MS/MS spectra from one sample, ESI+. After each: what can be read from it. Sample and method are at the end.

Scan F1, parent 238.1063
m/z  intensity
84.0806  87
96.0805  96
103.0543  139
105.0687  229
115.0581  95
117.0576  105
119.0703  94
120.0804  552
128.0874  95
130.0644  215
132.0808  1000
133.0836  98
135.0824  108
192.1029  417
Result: Ion C12H16NO4+, likely [M+H]+ of C12H15NO4; structure open. Likely class: Carboxylic acids and derivatives. Eluted at 2.0 min.
Annotated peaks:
- 84.0806: C5H10N+
- 96.0805: C6H10N+
- 103.0543: C8H7+
- 117.0576: C8H7N+•
- 119.0703: C5H11O3+
- 120.0804: C8H10N+
- 130.0644: C9H8N+
- 132.0808: C9H10N+
- 192.1029: C11H14NO2+
Candidates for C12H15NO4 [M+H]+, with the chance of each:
- 13% 2-[(2-methoxyacetyl)amino]-3-phenylpropanoic acid, COCC(=O)NC(Cc1ccccc1)C(=O)O
- 6% N-lactoyl-phenylalanine, CC(O)C(=O)NC(Cc1ccccc1)C(=O)O
- 81% something else

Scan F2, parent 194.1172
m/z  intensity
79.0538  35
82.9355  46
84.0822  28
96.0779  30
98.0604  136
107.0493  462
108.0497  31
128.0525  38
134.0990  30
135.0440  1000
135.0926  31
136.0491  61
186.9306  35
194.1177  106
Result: The ion is C11H16NO2+. Eluted at 2.2 min.
Annotated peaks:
- 98.0604: C5H8NO+
- 107.0493: C7H7O+
- 135.0440: C8H7O2+
- 194.1177: C11H16NO2+ precursor
Candidates, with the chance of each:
- 14% (4-carboxyphenyl)methyl-trimethylazanium, C[N+](C)(C)Cc1ccc(C(=O)O)cc1 as [M]+
- 3% 2-phenyl-2-(trimethylazaniumyl)acetate, C[N+](C)(C)C(C(=O)[O-])c1ccccc1 as [M+H]+
- 3% C[N+](C)(C)CC(=O)c1ccc(O)cc1 as [M]+ (in silico)
- 80% something else

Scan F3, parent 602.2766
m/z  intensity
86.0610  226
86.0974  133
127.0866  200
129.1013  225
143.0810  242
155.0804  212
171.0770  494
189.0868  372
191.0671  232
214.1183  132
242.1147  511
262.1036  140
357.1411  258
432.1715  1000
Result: Ion C24H40N7O11+, likely [M+H]+ of C24H39N7O11; structure open. Eluted at 2.3 min.
Annotated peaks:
- 86.0610: C4H8NO+
- 86.0974: C5H12N+
- 127.0866: C6H11N2O+
- 143.0810: C6H11N2O2+
- 155.0804: C5H9N5O+•
- 171.0770: C7H11N2O3+
- 189.0868: C7H13N2O4+
- 214.1183: C9H16N3O3+

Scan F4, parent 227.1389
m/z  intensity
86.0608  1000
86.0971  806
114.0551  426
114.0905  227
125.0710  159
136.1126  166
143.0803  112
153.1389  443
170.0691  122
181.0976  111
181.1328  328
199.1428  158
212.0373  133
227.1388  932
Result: Formula C11H18N2O3, ion [M+H]+. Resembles cyclo(L-Leu-L-4-Hyp) (CC(C)CC1NC(=O)C2CC(O)CN2C1=O) but not peak for peak; possibly an isomer. (Organic acids and derivatives / Carboxylic acids and derivatives). Eluted at 2.5 min.
Annotated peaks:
- 86.0608: C4H8NO+
- 86.0971: C5H12N+
- 114.0551: C5H8NO2+
- 114.0905: C6H12NO+
- 136.1126: C9H14N+
- 153.1389: C9H17N2+
- 170.0691: C7H10N2O3+•
- 181.1328: C10H17N2O+
- 227.1388: C11H19N2O3+ precursor

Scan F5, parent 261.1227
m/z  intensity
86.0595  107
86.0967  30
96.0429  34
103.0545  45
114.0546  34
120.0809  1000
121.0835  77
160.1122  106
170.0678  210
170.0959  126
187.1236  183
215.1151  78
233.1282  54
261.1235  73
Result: C14H16N2O3, [M+H]+: cyclo(Phe-4-Hyp) or an isomer (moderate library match). O=C1NC(Cc2ccccc2)C(=O)N2CC(O)CC12 The spectrum does not separate it from cyclo(-L-Phe-D-6-Hyp) (O=C1C(Cc2ccccc2)NC(=O)C2(O)CCCN12). Belongs to Organic acids and derivatives / Carboxylic acids and derivatives. Eluted at 2.5 min.
Annotated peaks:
- 103.0545: C8H7+
- 114.0546: C5H8NO2+
- 120.0809: C8H10N+
- 170.0678: C7H10N2O3+•
- 187.1236: C12H15N2+
- 233.1282: C13H17N2O2+
- 261.1235: C14H17N2O3+ precursor

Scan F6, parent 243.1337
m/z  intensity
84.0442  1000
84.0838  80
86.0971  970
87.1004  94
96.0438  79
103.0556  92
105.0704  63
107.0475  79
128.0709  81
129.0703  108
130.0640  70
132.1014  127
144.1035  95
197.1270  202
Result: The ion is C11H19N2O4+. Likely class: Carboxylic acids and derivatives. Eluted at 2.5 min.
Annotated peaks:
- 84.0442: C4H6NO+
- 86.0971: C5H12N+
- 96.0438: C5H6NO+
- 105.0704: C8H9+
- 128.0709: C6H10NO2+
- 129.0703: C10H9+
- 132.1014: C6H14NO2+

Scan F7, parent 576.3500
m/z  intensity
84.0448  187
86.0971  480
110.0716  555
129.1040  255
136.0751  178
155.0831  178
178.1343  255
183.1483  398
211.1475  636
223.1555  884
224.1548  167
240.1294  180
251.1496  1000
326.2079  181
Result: Ion C28H46N7O6+, likely [M+H]+ of C28H45N7O6; structure open. Likely class: Polypeptides. Eluted at 2.5 min.
Annotated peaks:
- 84.0448: C4H6NO+
- 86.0971: C5H12N+
- 110.0716: C5H8N3+
- 136.0751: C8H10NO+
- 178.1343: C10H16N3+
- 211.1475: C16H19+
- 224.1548: C17H20+•
- 240.1294: C6H18N5O5+
Candidates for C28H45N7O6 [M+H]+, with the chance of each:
- 5% CC(C)CC(NC(=O)C1CCCN1C(=O)C(CC(C)C)NC(=O)C(N)Cc1cnc[nH]1)C(=O)N1CCCC1C(=O)O
- 4% CCC(C)C(NC(=O)C1CCCN1C(=O)C(NC(=O)C(N)Cc1cnc[nH]1)C(C)CC)C(=O)N1CCCC1C(=O)O (in silico)
- 3% CC(C)CC(N)C(=O)NC(Cc1cnc[nH]1)C(=O)N1CCCC1C(=O)NC(CC(C)C)C(=O)N1CCCC1C(=O)O (in silico)
- 88% something else

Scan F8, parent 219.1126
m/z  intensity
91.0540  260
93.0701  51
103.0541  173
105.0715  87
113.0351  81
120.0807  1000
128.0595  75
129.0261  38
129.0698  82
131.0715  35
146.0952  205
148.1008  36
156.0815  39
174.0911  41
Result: Ion C12H15N2O2+, likely [M+H]+ of C12H14N2O2; structure open. Likely class: Carboxylic acids and derivatives. Eluted at 2.5 min.
Annotated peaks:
- 91.0540: C7H7+
- 93.0701: C7H9+
- 103.0541: C8H7+
- 113.0351: C4H5N2O2+
- 120.0807: C8H10N+
- 129.0698: C10H9+
- 174.0911: C11H12NO+
Candidates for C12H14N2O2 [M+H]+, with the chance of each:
- 45% Cyclo(L-Phe-Ala), CC1NC(=O)C(Cc2ccccc2)NC1=O
- 55% something else

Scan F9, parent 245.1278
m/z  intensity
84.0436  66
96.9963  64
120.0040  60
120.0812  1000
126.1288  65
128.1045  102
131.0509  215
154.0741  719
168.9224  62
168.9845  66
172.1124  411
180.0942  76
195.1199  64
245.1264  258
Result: The ion is C14H17N2O2+. Likely class: Carboxylic acids and derivatives. Eluted at 2.7 min.
Annotated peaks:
- 84.0436: C4H6NO+
- 120.0812: C8H10N+
- 154.0741: C7H10N2O2+•
- 172.1124: C12H14N+
- 245.1264: C14H17N2O2+ precursor
Candidates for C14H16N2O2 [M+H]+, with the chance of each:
- 26% cyclo(L-Phe-D-Pro), O=C1NC(Cc2ccccc2)C(=O)N2CCCC12
- 74% something else

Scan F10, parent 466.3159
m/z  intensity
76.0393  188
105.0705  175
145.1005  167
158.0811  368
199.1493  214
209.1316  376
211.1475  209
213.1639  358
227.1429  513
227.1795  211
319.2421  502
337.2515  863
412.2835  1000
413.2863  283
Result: glycocholic acid, C26H43NO6, [M+H]+, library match (level 2). SMILES OC1CC2C(C(O)CC3CC(O)CCC32C)C2CCC(C(C)CCC(=O)NCC(=O)O)C12C A positional isomer or stereoisomer could give the same spectrum. (Lipids and lipid-like molecules > Steroids and steroid derivatives). Eluted at 4.2 min.
Annotated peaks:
- 76.0393: C2H6NO2+
- 105.0705: C8H9+
- 145.1005: C11H13+
- 158.0811: C7H12NO3+
- 199.1493: C15H19+
- 209.1316: C16H17+
- 211.1475: C16H19+
- 213.1639: C16H21+
- 227.1429: C16H19O+
- 227.1795: C17H23+
- 319.2421: C24H31+
- 337.2515: C24H33O+
- 412.2835: C26H38NO3+

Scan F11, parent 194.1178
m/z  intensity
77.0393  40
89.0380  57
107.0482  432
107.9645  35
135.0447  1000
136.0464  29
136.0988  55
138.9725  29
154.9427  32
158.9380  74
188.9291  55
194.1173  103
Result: The ion is C11H16NO2+. Eluted at 4.7 min.
Annotated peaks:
- 77.0393: C6H5+
- 89.0380: C7H5+
- 135.0447: C8H7O2+
- 194.1173: C11H16NO2+ precursor

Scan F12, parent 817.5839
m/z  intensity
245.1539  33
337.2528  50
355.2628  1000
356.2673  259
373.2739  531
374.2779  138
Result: The ion is C48H81O10+. Likely class: Steroids and steroid derivatives. Eluted at 4.8 min.
Annotated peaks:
- 337.2528: C24H33O+
- 355.2628: C24H35O2+
- 373.2739: C24H37O3+
Candidates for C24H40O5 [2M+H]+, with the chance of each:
- 30% cholic acid, CC(CCC(=O)O)C1CCC2C3C(O)CC4CC(O)CCC4(C)C3CC(O)C12C
- 70% something else

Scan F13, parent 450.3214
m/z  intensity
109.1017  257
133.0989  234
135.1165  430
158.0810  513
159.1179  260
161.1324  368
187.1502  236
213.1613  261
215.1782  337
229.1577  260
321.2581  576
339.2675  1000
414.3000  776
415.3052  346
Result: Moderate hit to glycodeoxycholic acid, CC(CCC(=O)NCC(=O)O)C1CCC2C3CCC4CC(O)CCC4(C)C3CC(O)C12C; C26H43NO5 as [M+H]+. The formula is firmer than the structure. Compound class: Steroids and steroid derivatives. Eluted at 5.0 min.
Annotated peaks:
- 109.1017: C8H13+
- 135.1165: C10H15+
- 158.0810: C7H12NO3+
- 159.1179: C12H15+
- 161.1324: C12H17+
- 229.1577: C16H21O+
- 321.2581: C24H33+
- 339.2675: C24H35O+
- 414.3000: C26H40NO3+

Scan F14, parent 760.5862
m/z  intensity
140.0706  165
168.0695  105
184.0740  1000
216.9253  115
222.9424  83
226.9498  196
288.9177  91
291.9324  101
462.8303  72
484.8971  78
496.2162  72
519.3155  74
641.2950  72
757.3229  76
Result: [M+H]+ of PC 34:1, C42H82NO8P (rule-based lipid annotation). Only the total of carbons and double bonds is known. Eluted at 5.6 min.
Annotated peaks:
- 140.0706: C7H10NO2+
- 184.0740: C5H15NO4P+

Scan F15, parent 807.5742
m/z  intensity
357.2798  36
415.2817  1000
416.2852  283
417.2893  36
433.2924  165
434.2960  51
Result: The ion is C48H80NaO8+. Likely class: Steroids and steroid derivatives. Eluted at 5.8 min.
Annotated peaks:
- 415.2817: C24H40NaO4+
- 433.2924: C24H42NaO5+

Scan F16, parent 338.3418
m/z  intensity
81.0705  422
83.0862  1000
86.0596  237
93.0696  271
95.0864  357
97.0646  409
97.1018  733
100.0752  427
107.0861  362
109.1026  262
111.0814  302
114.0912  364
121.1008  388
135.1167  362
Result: The ion is C22H44NO+. Likely class: Fatty Acyls. Eluted at 6.5 min.
Annotated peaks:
- 81.0705: C6H9+
- 83.0862: C6H11+
- 86.0596: C4H8NO+
- 93.0696: C7H9+
- 95.0864: C7H11+
- 97.0646: C6H9O+
- 97.1018: C7H13+
- 100.0752: C5H10NO+
- 107.0861: C8H11+
- 111.0814: C7H11O+
- 114.0912: C6H12NO+
- 121.1008: C9H13+
- 135.1167: C10H15+

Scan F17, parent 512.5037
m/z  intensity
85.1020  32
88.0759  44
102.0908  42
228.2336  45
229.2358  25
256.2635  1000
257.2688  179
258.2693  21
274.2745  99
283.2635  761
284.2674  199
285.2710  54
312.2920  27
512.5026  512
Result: The ion is C32H66NO3+. Eluted at 6.7 min.
Annotated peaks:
- 88.0759: C4H10NO+
- 102.0908: C5H12NO+
- 228.2336: C14H30NO+
- 256.2635: C16H34NO+
- 274.2745: C16H36NO2+
- 283.2635: C18H35O2+
- 512.5026: C32H66NO3+ precursor

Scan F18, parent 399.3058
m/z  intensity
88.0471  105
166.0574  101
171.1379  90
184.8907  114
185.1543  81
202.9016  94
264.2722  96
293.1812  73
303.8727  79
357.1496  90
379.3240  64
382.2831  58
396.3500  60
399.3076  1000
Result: Unknown. Eluted at 6.8 min.

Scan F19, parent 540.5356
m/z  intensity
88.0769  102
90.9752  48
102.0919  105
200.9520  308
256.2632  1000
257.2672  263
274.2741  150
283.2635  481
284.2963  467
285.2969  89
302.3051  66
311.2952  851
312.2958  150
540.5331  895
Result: The ion is C34H70NO3+. Eluted at 6.9 min.
Annotated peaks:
- 102.0919: C5H12NO+
- 256.2632: C16H34NO+
- 274.2741: C16H36NO2+
- 283.2635: C18H35O2+
- 284.2963: C18H38NO+
- 302.3051: C18H40NO2+
- 311.2952: C20H39O2+
- 540.5331: C34H70NO3+ precursor

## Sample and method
Instrument: maXis
Preparation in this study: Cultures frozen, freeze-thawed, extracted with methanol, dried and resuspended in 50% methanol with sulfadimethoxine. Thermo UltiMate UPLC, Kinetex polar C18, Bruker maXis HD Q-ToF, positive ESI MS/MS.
Strain: Prevotella sp. F0295
Extract: methanol
Time: 72 h anaerobic incubation
Method: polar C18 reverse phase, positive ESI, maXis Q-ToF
Medium: fecal culture medium with bile salts
Run type: medium control
Title: Human-associated bacteria cultured with bile acids
Keywords: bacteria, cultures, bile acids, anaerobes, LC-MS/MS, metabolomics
